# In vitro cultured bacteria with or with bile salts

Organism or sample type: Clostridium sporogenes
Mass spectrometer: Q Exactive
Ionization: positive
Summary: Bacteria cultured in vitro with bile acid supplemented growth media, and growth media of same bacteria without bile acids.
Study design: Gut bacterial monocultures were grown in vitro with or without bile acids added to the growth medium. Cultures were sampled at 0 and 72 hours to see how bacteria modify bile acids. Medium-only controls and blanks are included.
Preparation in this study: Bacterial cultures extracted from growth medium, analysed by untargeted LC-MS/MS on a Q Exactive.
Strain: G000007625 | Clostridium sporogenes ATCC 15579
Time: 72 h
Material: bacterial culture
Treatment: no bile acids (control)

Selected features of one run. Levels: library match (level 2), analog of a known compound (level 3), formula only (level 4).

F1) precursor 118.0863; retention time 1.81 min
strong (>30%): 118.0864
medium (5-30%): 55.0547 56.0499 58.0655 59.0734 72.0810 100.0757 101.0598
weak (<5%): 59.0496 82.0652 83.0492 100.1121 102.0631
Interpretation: [M+H]+ of C5H11NO2. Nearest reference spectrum 5-aminopentanoate, NCCCCC(=O)O; the fit is partial, so an isomer is as likely. The spectrum does not separate it from 3-Amino-2,2-dimethylpropanoic acid (CC(C)(CN)C(=O)O).

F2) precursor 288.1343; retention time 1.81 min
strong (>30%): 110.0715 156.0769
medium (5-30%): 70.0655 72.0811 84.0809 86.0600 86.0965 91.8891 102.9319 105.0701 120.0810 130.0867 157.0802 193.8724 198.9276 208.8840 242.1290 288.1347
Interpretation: Ion formula C15H18N3O3+; adduct and structure open. Class: Carboxylic acids and derivatives.

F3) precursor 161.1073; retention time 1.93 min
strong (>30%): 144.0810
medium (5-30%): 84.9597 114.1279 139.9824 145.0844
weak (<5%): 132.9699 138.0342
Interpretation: C10H13N2+; most likely C10H12N2 as [M+H]+. No structure assigned.
Candidates for C10H12N2 [M+H]+, with the chance of each: Tryptamine, NCCc1c[nH]c2ccccc12, p=37% | 1-(1H-indol-3-yl)ethanamine, CC(N)c1c[nH]c2ccccc12, p=3% | none of these, p=60%

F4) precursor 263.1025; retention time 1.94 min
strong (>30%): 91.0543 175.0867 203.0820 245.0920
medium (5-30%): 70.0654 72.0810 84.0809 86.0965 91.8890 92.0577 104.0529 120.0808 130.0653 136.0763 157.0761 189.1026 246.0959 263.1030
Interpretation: C13H15N2O4+; most likely C13H14N2O4 as [M+H]+. No structure assigned.
Candidates for C13H14N2O4 [M+H]+, with the chance of each: O=C(O)CC1NC(=O)C(Cc2ccccc2)NC1=O, p=35% | 6-amino-3-benzyl-1,4-oxazocane-2,5,8-trione, NC1CC(=O)OC(=O)C(Cc2ccccc2)NC1=O, p=5% | none of these, p=60%

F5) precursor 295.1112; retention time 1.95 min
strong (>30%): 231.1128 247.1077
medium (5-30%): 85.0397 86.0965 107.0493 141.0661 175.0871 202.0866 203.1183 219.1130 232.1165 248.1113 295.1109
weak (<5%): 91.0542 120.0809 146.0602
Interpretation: C14H19N2O3S+; most likely C14H18N2O3S as [M+H]+. No structure assigned. Class: Carboxylic acids and derivatives.

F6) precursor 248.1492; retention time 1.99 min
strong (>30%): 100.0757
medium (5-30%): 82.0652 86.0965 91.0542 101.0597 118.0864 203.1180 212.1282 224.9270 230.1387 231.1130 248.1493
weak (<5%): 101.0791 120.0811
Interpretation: C11H22NO5+; most likely C11H21NO5 as [M+H]+. No structure assigned.
Candidates for C11H21NO5 [M+H]+, with the chance of each: 5-[(2,4-dihydroxy-3,3-dimethylbutanoyl)amino]pentanoic acid, CC(C)(CO)C(O)C(=O)NCCCCC(=O)O (in silico), p=14% | CC(O)C(=O)CCNC(=O)C(O)C(C)(C)CO, p=3% | none of these, p=83%

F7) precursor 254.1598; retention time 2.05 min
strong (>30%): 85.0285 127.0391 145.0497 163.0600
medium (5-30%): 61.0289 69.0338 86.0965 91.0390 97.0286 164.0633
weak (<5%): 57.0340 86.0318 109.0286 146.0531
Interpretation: C10H24NO6+; most likely C10H20O6 as [M+NH4]+. No structure assigned.
Candidates for C10H20O6 [M+NH4]+, with the chance of each: Butyl-a-glucopyranoside, CCCCOC1OC(CO)C(O)C(O)C1O, p=29% | 2-butan-2-yloxy-6-(hydroxymethyl)oxane-3,4,5-triol, CCC(C)OC1OC(CO)C(O)C(O)C1O, p=9% | 2-(hydroxymethyl)-6-(2-methylpropoxy)oxane-3,4,5-triol, CC(C)COC1OC(CO)C(O)C(O)C1O, p=7% | n-butyl-beta-d-fructopyranoside, CCCCOC1(CO)OCC(O)C(O)C1O, p=3% | none of these, p=52%

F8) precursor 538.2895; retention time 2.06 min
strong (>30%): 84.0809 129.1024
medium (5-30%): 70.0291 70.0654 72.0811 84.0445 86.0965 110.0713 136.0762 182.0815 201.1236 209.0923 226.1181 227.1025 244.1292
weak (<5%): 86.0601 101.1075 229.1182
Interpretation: C25H40N5O8+; most likely C25H39N5O8 as [M+H]+. No structure assigned.
Candidates for C25H39N5O8 [M+H]+, with the chance of each: CC(C)CC(NC(=O)C(CC(=O)O)NC(=O)C(N)CCCCN)C(=O)NC(Cc1ccc(O)cc1)C(=O)O (in silico), p=17% | CCC(C)C(NC(=O)C(CC(=O)O)NC(=O)C(N)CCCCN)C(=O)NC(Cc1ccc(O)cc1)C(=O)O (in silico), p=4% | none of these, p=79%

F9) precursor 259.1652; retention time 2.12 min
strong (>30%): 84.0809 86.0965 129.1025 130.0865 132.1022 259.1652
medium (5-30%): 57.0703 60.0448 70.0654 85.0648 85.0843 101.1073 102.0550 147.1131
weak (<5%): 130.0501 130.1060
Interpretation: C12H23N2O4+; most likely C12H22N2O4 as [M+H]+. No structure assigned.

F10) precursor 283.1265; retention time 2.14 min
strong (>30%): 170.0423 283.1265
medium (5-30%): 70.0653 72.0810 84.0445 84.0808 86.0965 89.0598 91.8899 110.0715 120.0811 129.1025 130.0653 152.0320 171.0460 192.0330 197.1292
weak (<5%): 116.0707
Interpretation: C11H20N2NaO5+; most likely C11H20N2O5 as [M+Na]+. No structure assigned. Class: Carboxylic acids and derivatives.
Candidates for C11H20N2O5 [M+Na]+, with the chance of each: Isoleucylglutamate, CCC(C)C(N)C(=O)NC(CCC(=O)O)C(=O)O, p=9% | Leu-Glu, CC(C)CC(N)C(=O)NC(CCC(=O)O)C(=O)O, p=5% | none of these, p=86%

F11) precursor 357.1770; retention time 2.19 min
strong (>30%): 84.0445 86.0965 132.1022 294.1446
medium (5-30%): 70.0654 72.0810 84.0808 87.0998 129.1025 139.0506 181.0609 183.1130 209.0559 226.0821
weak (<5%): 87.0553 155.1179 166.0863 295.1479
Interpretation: C15H25N4O6+; most likely C15H24N4O6 as [M+H]+. No structure assigned.

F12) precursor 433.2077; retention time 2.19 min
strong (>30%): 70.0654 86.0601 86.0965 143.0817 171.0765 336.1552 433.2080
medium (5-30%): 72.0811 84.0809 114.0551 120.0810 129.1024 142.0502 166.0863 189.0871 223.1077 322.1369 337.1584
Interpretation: C21H29N4O6+; most likely C21H28N4O6 as [M+H]+. No structure assigned.
Candidates for C21H28N4O6 [M+H]+, with the chance of each: O=C(CNC(=O)C1CC(O)CN1C(=O)C1CCCN1)NC(Cc1ccccc1)C(=O)O (in silico), p=21% | none of these, p=79%

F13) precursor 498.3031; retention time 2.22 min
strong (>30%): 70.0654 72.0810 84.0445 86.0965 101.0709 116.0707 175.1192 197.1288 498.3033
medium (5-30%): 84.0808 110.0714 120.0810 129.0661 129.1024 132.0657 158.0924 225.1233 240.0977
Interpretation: C22H40N7O6+; most likely C22H39N7O6 as [M+H]+. No structure assigned.

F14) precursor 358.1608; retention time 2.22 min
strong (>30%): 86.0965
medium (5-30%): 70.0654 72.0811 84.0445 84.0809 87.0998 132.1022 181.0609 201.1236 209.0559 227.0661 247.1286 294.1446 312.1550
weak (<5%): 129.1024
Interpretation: C15H24N3O7+; most likely C15H23N3O7 as [M+H]+. No structure assigned.
Candidates for C15H23N3O7 [M+H]+, with the chance of each: CCC(C)C(NC(=O)C(CC(=O)O)NC(=O)C1CCC(=O)N1)C(=O)O (in silico), p=14% | none of these, p=86%

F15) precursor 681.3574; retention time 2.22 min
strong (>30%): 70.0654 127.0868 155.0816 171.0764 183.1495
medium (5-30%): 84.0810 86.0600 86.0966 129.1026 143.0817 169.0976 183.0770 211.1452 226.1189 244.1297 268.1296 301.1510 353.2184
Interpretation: C30H49N8O10+; most likely C30H48N8O10 as [M+H]+. No structure assigned.

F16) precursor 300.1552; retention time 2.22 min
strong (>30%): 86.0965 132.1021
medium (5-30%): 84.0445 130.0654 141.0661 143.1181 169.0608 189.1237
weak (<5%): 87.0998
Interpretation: C13H22N3O5+; most likely C13H21N3O5 as [M+H]+. No structure assigned.
Candidates for C13H21N3O5 [M+H]+, with the chance of each: CCC(C)C(NC(=O)CNC(=O)C1CCC(=O)N1)C(=O)O (in silico), p=13% | none of these, p=87%

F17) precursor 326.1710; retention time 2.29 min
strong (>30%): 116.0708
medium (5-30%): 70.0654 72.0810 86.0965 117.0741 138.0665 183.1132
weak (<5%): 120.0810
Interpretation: Ion formula C15H24N3O5+; adduct and structure open.
Candidates, with the chance of each: Glu-Val-Pro, CC(C)C(NC(=O)C(N)CCC(=O)O)C(=O)N1CCCC1C(=O)O as [M+H-H2O]+, p=10% | CC(C)C(NC(=O)C1CCC(=O)N1)C(=O)N1CCCC1C(=O)O as [M+H]+ (in silico), p=7% | none of these, p=83%

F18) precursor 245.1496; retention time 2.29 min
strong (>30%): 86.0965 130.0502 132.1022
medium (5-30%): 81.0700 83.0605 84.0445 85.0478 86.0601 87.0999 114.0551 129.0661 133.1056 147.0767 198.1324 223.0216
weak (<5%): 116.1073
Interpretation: C11H21N2O4+; most likely C11H20N2O4 as [M+H]+. No structure assigned.
Candidates for C11H20N2O4 [M+H]+, with the chance of each: isocaproylglutamine, CC(C)CCC(=O)NC(CCC(N)=O)C(=O)O, p=16% | hexanoylglutamine, CCCCCC(=O)NC(CCC(N)=O)C(=O)O, p=4% | none of these, p=80%

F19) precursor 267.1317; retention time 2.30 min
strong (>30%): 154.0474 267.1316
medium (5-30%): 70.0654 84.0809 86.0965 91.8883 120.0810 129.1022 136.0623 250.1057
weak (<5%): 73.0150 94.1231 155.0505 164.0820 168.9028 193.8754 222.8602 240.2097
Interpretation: C11H20N2NaO4+; most likely C11H20N2O4 as [M+Na]+. No structure assigned. Class: Carboxylic acids and derivatives. This ion alone may not settle the call.

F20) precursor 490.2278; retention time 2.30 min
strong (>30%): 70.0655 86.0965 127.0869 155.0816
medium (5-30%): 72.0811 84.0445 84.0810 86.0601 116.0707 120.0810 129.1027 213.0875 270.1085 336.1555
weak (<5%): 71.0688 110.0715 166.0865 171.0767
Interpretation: C23H32N5O7+; most likely C23H31N5O7 as [M+H]+. No structure assigned.
Candidates for C23H31N5O7 [M+H]+, with the chance of each: NCC(=O)N1CCCC1C(=O)N1CC(O)CC1C(=O)NCC(=O)NC(Cc1ccccc1)C(=O)O (in silico), p=21% | none of these, p=79%

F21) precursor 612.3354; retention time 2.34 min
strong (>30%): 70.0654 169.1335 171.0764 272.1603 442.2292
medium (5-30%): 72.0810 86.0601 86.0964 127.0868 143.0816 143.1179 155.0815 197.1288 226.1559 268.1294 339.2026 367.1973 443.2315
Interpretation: C27H46N7O9+; most likely C27H45N7O9 as [M+H]+. No structure assigned.

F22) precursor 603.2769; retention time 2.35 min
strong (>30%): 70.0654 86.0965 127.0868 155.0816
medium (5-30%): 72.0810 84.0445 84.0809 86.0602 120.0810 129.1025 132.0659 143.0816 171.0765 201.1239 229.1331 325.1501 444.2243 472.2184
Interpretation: C28H39N6O9+; most likely C28H38N6O9 as [M+H]+. No structure assigned. Class: Polypeptides.

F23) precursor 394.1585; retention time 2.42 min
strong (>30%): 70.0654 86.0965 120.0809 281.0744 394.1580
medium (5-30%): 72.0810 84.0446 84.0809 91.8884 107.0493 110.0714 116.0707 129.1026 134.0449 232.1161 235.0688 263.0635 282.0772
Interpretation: Ion formula C16H25N3NaO7+; adduct and structure open. This ion alone may not settle the call.

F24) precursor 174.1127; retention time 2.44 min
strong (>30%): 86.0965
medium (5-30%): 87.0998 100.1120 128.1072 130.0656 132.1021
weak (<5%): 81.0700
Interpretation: C8H16NO3+; most likely C8H15NO3 as [M+H]+. No structure assigned.
Candidates for C8H15NO3 [M+H]+, with the chance of each: N-acetyl-l-leucine, CC(=O)NC(CC(C)C)C(=O)O, p=44% | N-Acetyl-allo-isoleucine, CCC(C)C(NC(C)=O)C(=O)O, p=7% | N-acetyl-d-norleucine, CCCCC(NC(C)=O)C(=O)O, p=6% | none of these, p=43%

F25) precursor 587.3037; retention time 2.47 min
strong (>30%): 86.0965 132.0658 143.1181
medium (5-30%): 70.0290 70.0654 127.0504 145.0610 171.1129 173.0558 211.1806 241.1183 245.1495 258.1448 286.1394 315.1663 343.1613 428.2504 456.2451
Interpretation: C25H43N6O10+; most likely C25H42N6O10 as [M+H]+. No structure assigned.

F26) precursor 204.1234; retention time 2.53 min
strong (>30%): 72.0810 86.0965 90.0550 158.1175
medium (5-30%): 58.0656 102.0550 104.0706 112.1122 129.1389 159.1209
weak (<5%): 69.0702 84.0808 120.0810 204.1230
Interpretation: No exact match. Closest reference: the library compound, CCCC(NC(=O)CC)C(=O)O ([M+H]+ 174.1125), shifted by +30.0106 (+CH2O). Formula C9H17NO4, [M+H]+. The link is tentative.

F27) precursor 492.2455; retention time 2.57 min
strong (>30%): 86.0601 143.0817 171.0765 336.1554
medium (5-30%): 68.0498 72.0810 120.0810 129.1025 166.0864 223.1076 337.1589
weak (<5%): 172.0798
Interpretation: C23H34N5O7+; most likely C23H33N5O7 as [M+H]+. No structure assigned.
Candidates for C23H33N5O7 [M+H]+, with the chance of each: CC(C)C(NC(=O)CN)C(=O)N1CC(O)CC1C(=O)NCC(=O)NC(Cc1ccccc1)C(=O)O (in silico), p=19% | none of these, p=81%

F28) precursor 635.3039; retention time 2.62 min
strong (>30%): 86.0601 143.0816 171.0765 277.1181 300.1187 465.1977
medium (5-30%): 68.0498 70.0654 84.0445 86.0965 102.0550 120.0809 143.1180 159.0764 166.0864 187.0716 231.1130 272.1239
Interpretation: C29H43N6O10+; most likely C29H42N6O10 as [M+H]+. No structure assigned. Class: Carboxylic acids and derivatives.
Candidates for C29H42N6O10 [M+H]+, with the chance of each: CCC(C)C(NC(=O)CN)C(=O)N1CC(O)CC1C(=O)NCC(=O)NC(CCC(=O)O)C(=O)NC(Cc1ccccc1)C(=O)O (in silico), p=13% | CC(C)CC(NC(=O)CN)C(=O)N1CC(O)CC1C(=O)NCC(=O)NC(CCC(=O)O)C(=O)NC(Cc1ccccc1)C(=O)O (in silico), p=6% | none of these, p=81%

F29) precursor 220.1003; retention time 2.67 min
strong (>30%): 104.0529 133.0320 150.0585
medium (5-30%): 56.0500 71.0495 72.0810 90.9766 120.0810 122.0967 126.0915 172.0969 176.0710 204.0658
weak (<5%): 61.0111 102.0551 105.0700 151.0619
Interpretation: Level 2: Met-C4:0 | C9H17NO3S | [M+H]+ | CCCC(=O)NC(CCSC)C(=O)O
